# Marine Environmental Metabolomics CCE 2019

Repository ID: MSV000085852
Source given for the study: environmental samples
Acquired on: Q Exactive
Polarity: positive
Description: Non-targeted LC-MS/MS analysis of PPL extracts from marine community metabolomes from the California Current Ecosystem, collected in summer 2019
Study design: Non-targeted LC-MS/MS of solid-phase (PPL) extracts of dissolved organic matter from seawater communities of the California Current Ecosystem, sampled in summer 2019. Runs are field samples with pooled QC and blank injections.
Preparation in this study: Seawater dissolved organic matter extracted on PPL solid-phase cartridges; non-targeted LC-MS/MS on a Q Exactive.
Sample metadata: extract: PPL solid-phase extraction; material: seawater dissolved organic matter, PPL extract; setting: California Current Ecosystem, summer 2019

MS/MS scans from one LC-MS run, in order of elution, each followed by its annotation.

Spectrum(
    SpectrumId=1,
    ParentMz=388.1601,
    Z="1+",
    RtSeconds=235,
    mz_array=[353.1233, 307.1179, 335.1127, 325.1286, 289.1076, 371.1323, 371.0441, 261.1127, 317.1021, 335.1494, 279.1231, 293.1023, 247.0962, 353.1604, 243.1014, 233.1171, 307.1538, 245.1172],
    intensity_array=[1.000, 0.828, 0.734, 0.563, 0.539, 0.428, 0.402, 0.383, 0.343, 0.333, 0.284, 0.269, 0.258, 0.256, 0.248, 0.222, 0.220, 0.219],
    ion=["C17H21O8+ (H2O + NH3 lost)", "C16H19O6+ (CH7NO3 lost)", "C17H19O7+ (2 H2O + NH3 lost)", "C16H21O7+ (CH5NO2 lost)", "C16H17O5+ (CH9NO4 lost)", "", "", "C15H17O4+", "C17H17O6+ (H9NO3 lost)", "", "C15H19O5+", "C15H17O6+ (C2H9NO3 lost)", "", "", "", "C14H17O3+", "", "C15H17O3+"]
)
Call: C17H26NO9+; most likely C17H22O9 as [M+NH4]+. No structure assigned. Likely class: Prenol lipids.

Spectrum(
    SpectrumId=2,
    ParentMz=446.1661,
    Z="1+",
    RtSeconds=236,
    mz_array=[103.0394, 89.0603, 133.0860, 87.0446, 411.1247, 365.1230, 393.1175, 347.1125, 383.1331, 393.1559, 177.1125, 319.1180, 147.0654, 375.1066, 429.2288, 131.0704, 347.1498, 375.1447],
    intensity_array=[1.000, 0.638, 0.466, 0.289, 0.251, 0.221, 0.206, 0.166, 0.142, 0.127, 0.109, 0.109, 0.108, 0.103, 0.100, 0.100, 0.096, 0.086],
    ion=["C4H7O3+", "C4H9O2+", "C6H13O3+", "C4H7O2+", "", "", "", "C18H19O7+ (CH9NO4 lost)", "", "", "C8H17O4+", "C17H19O6+", "C6H11O4+", "", "", "C6H11O3+", "", ""]
)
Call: C19H28NO11+; most likely C19H24O11 as [M+NH4]+. No structure assigned.

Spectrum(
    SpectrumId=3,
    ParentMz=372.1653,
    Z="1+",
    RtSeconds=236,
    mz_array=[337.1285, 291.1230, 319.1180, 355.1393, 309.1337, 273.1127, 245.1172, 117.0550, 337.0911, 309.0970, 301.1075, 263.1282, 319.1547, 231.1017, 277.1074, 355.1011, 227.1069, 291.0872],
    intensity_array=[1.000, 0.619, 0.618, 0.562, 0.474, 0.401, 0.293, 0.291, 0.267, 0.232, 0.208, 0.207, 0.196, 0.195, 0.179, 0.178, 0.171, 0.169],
    ion=["C17H21O7+ (H2O + NH3 lost)", "C16H19O5+ (CH7NO3 lost)", "C17H19O6+ (2 H2O + NH3 lost)", "C17H23O8+ (NH3 lost)", "C16H21O6+ (CH5NO2 lost)", "C16H17O4+ (CH9NO4 lost)", "C15H17O3+", "C5H9O3+", "", "C15H17O7+ (C2H9NO lost)", "C17H17O5+ (H9NO3 lost)", "C15H19O4+", "", "C14H15O3+", "C15H17O5+ (C2H9NO3 lost)", "", "C15H15O2+", "C15H15O6+ (C2H11NO2 lost)"]
)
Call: C17H26NO8+; most likely C17H22O8 as [M+NH4]+. No structure assigned.

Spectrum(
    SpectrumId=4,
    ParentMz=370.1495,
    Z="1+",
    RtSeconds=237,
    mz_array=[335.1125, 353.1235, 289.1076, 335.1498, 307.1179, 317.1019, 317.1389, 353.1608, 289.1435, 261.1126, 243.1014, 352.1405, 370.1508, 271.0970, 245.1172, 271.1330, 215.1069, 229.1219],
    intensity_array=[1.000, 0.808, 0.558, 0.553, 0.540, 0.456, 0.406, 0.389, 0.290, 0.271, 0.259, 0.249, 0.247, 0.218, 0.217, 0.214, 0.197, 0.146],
    ion=["C17H19O7+ (H2O + NH3 lost)", "C17H21O8+ (NH3 lost)", "C16H17O5+ (CH7NO3 lost)", "", "C16H19O6+ (CH5NO2 lost)", "C17H17O6+ (2 H2O + NH3 lost)", "", "", "", "C15H17O4+", "C15H15O3+", "C17H22NO7+ (H2O lost)", "precursor", "C16H15O4+ (CH9NO4 lost)", "C15H17O3+", "", "C14H15O2+", ""]
)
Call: Ion formula C17H24NO8+; adduct and structure open.

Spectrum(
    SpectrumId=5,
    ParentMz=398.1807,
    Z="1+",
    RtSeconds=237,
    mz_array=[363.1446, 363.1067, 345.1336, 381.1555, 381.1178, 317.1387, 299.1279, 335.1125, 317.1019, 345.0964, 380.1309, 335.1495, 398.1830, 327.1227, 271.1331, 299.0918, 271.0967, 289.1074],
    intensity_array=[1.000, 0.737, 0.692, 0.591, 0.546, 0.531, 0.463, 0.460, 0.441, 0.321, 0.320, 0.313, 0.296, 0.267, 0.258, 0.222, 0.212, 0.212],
    ion=["C19H23O7+ (H2O + NH3 lost)", "", "C19H21O6+ (2 H2O + NH3 lost)", "C19H25O8+ (NH3 lost)", "", "C18H21O5+ (CH7NO3 lost)", "C18H19O4+ (CH9NO4 lost)", "C17H19O7+ (C2H9NO lost)", "C17H17O6+ (C2H11NO2 lost)", "", "", "C18H23O6+ (CH5NO2 lost)", "precursor", "C19H19O5+ (H9NO3 lost)", "C17H19O3+", "C17H15O5+ (C2H13NO3 lost)", "C16H15O4+", "C16H17O5+"]
)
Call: C19H28NO8+; most likely C19H24O8 as [M+NH4]+. No structure assigned.

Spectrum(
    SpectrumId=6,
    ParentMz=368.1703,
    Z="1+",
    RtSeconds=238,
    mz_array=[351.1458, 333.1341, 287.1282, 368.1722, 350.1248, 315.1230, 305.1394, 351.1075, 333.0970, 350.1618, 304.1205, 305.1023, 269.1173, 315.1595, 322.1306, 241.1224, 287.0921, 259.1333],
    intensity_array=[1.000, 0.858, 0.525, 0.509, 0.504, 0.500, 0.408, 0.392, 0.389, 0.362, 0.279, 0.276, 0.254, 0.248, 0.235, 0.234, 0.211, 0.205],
    ion=["C18H23O7+ (NH3 lost)", "C18H21O6+ (H2O + NH3 lost)", "C17H19O4+ (CH7NO3 lost)", "precursor", "", "C18H19O5+ (2 H2O + NH3 lost)", "C17H21O5+ (CH5NO2 lost)", "", "", "C18H24NO6+ (H2O lost)", "", "C16H17O6+ (C2H9NO lost)", "C17H17O3+ (CH9NO4 lost)", "", "C16H20NO6+ (C2H6O lost)", "C16H17O2+", "C16H15O5+ (C2H11NO2 lost)", "C16H19O3+"]
)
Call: Ion formula C18H26NO7+; adduct and structure open.

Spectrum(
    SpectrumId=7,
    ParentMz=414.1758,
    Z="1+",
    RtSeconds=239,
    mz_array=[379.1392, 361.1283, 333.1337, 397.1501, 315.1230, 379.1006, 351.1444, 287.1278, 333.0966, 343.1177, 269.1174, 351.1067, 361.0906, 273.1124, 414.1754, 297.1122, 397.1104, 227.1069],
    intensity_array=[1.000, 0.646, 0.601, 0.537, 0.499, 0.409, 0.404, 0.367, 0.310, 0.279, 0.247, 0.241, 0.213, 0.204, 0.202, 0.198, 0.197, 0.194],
    ion=["C19H23O8+ (H2O + NH3 lost)", "C19H21O7+ (2 H2O + NH3 lost)", "C18H21O6+ (CH7NO3 lost)", "C19H25O9+ (NH3 lost)", "C18H19O5+ (CH9NO4 lost)", "", "C18H23O7+ (CH5NO2 lost)", "C17H19O4+", "", "C19H19O6+ (H9NO3 lost)", "C17H17O3+", "", "", "C16H17O4+", "precursor", "C18H17O4+", "", "C15H15O2+"]
)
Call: C19H28NO9+; most likely C19H24O9 as [M+NH4]+. No structure assigned.

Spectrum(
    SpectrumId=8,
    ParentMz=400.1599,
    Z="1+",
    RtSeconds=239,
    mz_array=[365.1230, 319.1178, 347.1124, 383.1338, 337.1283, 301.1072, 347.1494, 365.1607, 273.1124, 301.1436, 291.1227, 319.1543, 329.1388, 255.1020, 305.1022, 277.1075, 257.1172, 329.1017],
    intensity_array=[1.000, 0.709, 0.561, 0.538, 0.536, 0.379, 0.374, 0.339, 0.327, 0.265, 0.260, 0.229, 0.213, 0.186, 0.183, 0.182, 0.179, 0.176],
    ion=["C18H21O8+ (H2O + NH3 lost)", "C17H19O6+ (CH7NO3 lost)", "", "C18H23O9+ (NH3 lost)", "C17H21O7+ (CH5NO2 lost)", "C17H17O5+ (CH9NO4 lost)", "", "", "C16H17O4+", "", "C16H19O5+", "", "", "C16H15O3+", "C16H17O6+ (C2H9NO3 lost)", "C15H17O5+", "C16H17O3+", ""]
)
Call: C18H26NO9+; most likely C18H22O9 as [M+NH4]+. No structure assigned.

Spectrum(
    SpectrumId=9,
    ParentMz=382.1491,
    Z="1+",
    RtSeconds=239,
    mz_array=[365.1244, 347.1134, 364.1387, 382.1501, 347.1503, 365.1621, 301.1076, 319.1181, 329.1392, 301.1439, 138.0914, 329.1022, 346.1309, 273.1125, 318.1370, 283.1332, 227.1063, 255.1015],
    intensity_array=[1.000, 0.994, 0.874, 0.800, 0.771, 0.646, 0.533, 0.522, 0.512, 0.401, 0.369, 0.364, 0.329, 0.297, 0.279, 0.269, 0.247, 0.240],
    ion=["C18H21O8+ (NH3 lost)", "C18H19O7+ (H2O + NH3 lost)", "", "precursor", "", "", "C17H17O5+ (CH7NO3 lost)", "C17H19O6+ (CH5NO2 lost)", "", "", "", "C18H17O6+ (2 H2O + NH3 lost)", "C18H20NO6+ (2 H2O lost)", "C16H17O4+", "", "", "", "C16H15O3+"]
)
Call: Ion formula C18H24NO8+; adduct and structure open.

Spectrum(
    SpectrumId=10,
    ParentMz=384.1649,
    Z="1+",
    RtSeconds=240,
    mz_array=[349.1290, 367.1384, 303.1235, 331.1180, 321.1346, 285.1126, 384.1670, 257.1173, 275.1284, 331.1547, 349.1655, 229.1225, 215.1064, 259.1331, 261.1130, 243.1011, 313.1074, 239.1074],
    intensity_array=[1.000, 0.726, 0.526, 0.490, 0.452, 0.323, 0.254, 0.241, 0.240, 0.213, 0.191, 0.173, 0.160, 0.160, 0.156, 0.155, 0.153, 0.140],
    ion=["C18H21O7+ (H2O + NH3 lost)", "", "C17H19O5+ (CH7NO3 lost)", "C18H19O6+ (2 H2O + NH3 lost)", "C17H21O6+ (CH5NO2 lost)", "C17H17O4+ (CH9NO4 lost)", "precursor", "C16H17O3+", "C16H19O4+", "", "", "C15H17O2+", "C14H15O2+", "C16H19O3+", "C15H17O4+", "", "C18H17O5+ (H9NO3 lost)", "C16H15O2+"]
)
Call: C18H26NO8+; most likely C18H22O8 as [M+NH4]+. No structure assigned.

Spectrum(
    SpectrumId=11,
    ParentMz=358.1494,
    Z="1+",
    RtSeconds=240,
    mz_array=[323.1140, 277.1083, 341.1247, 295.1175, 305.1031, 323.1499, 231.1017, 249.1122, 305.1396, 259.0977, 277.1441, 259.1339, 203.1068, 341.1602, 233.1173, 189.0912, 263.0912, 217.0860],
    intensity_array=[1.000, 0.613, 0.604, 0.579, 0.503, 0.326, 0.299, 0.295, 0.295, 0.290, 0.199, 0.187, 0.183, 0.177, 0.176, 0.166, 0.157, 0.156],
    ion=["C16H19O7+ (H2O + NH3 lost)", "C15H17O5+ (CH7NO3 lost)", "C16H21O8+ (NH3 lost)", "", "C16H17O6+ (2 H2O + NH3 lost)", "", "C14H15O3+", "C14H17O4+", "", "C15H15O4+ (CH9NO4 lost)", "", "", "C13H15O2+", "", "C14H17O3+", "C12H13O2+", "", "C13H13O3+"]
)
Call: C16H24NO8+; most likely C16H20O8 as [M+NH4]+. No structure assigned.

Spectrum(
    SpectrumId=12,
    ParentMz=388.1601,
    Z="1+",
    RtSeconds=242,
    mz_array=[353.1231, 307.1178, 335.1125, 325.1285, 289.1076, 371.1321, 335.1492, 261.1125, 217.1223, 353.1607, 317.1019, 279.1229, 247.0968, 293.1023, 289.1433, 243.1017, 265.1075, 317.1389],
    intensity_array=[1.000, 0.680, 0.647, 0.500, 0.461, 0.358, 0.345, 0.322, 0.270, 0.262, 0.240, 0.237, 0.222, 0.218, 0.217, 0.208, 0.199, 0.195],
    ion=["C17H21O8+ (H2O + NH3 lost)", "C16H19O6+ (CH7NO3 lost)", "C17H19O7+ (2 H2O + NH3 lost)", "C16H21O7+ (CH5NO2 lost)", "C16H17O5+ (CH9NO4 lost)", "", "", "C15H17O4+", "C14H17O2+", "", "", "C15H19O5+", "C14H15O4+", "C15H17O6+ (C2H9NO3 lost)", "", "C15H15O3+", "C14H17O5+", ""]
)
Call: C17H26NO9+; most likely C17H22O9 as [M+NH4]+. No structure assigned. Likely class: Prenol lipids.

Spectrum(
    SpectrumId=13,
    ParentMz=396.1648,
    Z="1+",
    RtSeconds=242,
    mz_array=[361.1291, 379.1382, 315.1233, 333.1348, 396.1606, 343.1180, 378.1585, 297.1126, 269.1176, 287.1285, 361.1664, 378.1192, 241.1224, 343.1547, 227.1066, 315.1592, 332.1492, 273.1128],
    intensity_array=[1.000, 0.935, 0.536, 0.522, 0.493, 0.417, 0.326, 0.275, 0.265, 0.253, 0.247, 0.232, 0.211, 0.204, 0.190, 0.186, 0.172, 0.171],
    ion=["C19H21O7+ (H2O + NH3 lost)", "", "C18H19O5+ (CH7NO3 lost)", "C18H21O6+ (CH5NO2 lost)", "", "C19H19O6+ (2 H2O + NH3 lost)", "", "C18H17O4+ (CH9NO4 lost)", "C17H17O3+", "C17H19O4+", "", "", "C16H17O2+", "", "C15H15O2+", "", "C18H22NO5+ (CH2O2 + H2O lost)", "C16H17O4+"]
)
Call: C19H26NO8+; most likely C19H22O8 as [M+NH4]+. No structure assigned.

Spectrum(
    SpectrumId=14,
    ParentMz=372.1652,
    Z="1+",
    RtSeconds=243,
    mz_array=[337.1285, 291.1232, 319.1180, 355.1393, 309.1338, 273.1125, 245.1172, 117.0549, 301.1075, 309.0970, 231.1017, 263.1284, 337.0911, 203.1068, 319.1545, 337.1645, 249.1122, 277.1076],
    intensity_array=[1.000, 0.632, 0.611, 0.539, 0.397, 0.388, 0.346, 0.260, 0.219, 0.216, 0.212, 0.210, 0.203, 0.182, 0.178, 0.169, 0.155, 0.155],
    ion=["C17H21O7+ (H2O + NH3 lost)", "C16H19O5+ (CH7NO3 lost)", "C17H19O6+ (2 H2O + NH3 lost)", "C17H23O8+ (NH3 lost)", "C16H21O6+ (CH5NO2 lost)", "C16H17O4+ (CH9NO4 lost)", "C15H17O3+", "C5H9O3+", "C17H17O5+ (H9NO3 lost)", "C15H17O7+ (C2H9NO lost)", "C14H15O3+", "C15H19O4+", "", "C13H15O2+", "", "", "C14H17O4+", "C15H17O5+ (C2H9NO3 lost)"]
)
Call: C17H26NO8+; most likely C17H22O8 as [M+NH4]+. No structure assigned.

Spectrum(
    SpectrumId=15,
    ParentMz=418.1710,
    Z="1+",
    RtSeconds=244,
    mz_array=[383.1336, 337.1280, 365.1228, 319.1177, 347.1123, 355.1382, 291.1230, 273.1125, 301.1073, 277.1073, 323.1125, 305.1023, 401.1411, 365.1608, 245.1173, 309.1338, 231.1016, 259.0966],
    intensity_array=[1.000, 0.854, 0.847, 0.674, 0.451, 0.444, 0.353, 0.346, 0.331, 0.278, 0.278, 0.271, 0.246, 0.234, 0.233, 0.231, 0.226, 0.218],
    ion=["C18H23O9+ (H2O + NH3 lost)", "", "", "C17H19O6+ (CH9NO4 lost)", "", "", "C16H19O5+", "C16H17O4+", "C17H17O5+", "C15H17O5+", "C16H19O7+ (C2H9NO3 lost)", "C16H17O6+", "", "", "C15H17O3+", "C16H21O6+", "", "C15H15O4+"]
)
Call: C18H28NO10+; most likely C18H24O10 as [M+NH4]+. No structure assigned.

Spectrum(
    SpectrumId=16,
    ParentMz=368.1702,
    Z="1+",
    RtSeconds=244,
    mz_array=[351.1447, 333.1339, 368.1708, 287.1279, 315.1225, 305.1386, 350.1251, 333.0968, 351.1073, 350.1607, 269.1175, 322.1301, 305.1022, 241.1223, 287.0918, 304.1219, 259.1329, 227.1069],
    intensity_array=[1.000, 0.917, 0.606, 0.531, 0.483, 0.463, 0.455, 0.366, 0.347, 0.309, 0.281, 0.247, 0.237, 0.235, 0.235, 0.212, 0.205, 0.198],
    ion=["C18H23O7+ (NH3 lost)", "C18H21O6+ (H2O + NH3 lost)", "precursor", "C17H19O4+ (CH7NO3 lost)", "", "C17H21O5+ (CH5NO2 lost)", "", "", "", "C18H24NO6+ (H2O lost)", "C17H17O3+ (CH9NO4 lost)", "C16H20NO6+ (C2H6O lost)", "C16H17O6+ (C2H9NO lost)", "C16H17O2+", "C16H15O5+ (C2H11NO2 lost)", "", "C16H19O3+", "C15H15O2+"]
)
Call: Ion formula C18H26NO7+; adduct and structure open.

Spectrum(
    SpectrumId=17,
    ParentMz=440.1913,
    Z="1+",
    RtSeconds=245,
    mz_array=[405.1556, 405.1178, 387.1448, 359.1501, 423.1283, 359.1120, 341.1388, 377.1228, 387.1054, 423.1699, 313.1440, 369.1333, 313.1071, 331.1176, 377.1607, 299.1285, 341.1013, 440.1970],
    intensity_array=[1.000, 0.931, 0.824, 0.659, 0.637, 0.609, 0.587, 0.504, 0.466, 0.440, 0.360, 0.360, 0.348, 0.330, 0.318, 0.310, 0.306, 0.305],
    ion=["C21H25O8+ (H2O + NH3 lost)", "", "C21H23O7+ (2 H2O + NH3 lost)", "C20H23O6+ (CH7NO3 lost)", "", "", "C20H21O5+ (CH9NO4 lost)", "", "", "", "C19H21O4+", "C21H21O6+ (H9NO3 lost)", "C18H17O5+", "C18H19O6+", "C20H25O7+ (CH5NO2 lost)", "C18H19O4+", "", "precursor"]
)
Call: C21H30NO9+; most likely C21H26O9 as [M+NH4]+. No structure assigned.

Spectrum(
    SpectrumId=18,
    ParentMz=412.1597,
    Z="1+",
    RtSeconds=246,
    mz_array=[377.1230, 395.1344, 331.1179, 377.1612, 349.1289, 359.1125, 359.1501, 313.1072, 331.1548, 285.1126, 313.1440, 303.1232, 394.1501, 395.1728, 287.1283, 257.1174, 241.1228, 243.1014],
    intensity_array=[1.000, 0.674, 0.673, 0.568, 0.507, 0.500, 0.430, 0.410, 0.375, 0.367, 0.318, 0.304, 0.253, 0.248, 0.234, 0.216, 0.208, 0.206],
    ion=["C19H21O8+ (H2O + NH3 lost)", "C19H23O9+ (NH3 lost)", "C18H19O6+ (CH7NO3 lost)", "", "C18H21O7+ (CH5NO2 lost)", "C19H19O7+ (2 H2O + NH3 lost)", "", "C18H17O5+ (CH9NO4 lost)", "", "C17H17O4+", "", "C17H19O5+", "C19H24NO8+ (H2O lost)", "", "C17H19O4+", "C16H17O3+", "C16H17O2+", "C15H15O3+"]
)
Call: Ion formula C19H26NO9+; adduct and structure open.

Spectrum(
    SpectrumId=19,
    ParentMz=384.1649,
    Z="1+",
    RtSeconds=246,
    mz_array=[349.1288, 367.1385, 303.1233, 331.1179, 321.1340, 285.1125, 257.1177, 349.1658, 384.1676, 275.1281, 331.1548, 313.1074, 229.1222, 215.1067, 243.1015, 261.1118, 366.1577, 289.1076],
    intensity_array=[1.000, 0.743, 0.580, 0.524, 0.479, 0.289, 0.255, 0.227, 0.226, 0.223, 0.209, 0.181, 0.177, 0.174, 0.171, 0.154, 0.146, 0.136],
    ion=["C18H21O7+ (H2O + NH3 lost)", "", "C17H19O5+ (CH7NO3 lost)", "C18H19O6+ (2 H2O + NH3 lost)", "C17H21O6+ (CH5NO2 lost)", "C17H17O4+ (CH9NO4 lost)", "C16H17O3+", "", "precursor", "C16H19O4+", "", "C18H17O5+ (H9NO3 lost)", "C15H17O2+", "C14H15O2+", "C15H15O3+", "", "", "C16H17O5+ (C2H9NO3 lost)"]
)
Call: C18H26NO8+; most likely C18H22O8 as [M+NH4]+. No structure assigned.

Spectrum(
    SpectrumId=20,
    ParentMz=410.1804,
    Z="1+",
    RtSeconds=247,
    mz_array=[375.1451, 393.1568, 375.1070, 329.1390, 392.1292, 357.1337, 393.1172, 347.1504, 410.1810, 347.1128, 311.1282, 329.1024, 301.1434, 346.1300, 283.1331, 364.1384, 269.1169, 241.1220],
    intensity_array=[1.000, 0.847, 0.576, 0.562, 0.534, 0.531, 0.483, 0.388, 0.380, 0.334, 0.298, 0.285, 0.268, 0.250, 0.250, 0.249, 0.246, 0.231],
    ion=["C20H23O7+ (H2O + NH3 lost)", "C20H25O8+ (NH3 lost)", "", "C19H21O5+ (CH7NO3 lost)", "", "C20H21O6+ (2 H2O + NH3 lost)", "", "C19H23O6+ (CH5NO2 lost)", "precursor", "C18H19O7+ (C2H9NO lost)", "C19H19O4+ (CH9NO4 lost)", "C18H17O6+ (C2H11NO2 lost)", "C18H21O4+", "C18H20NO6+ (C2H8O2 lost)", "C18H19O3+", "", "", ""]
)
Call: Ion formula C20H28NO8+; adduct and structure open.
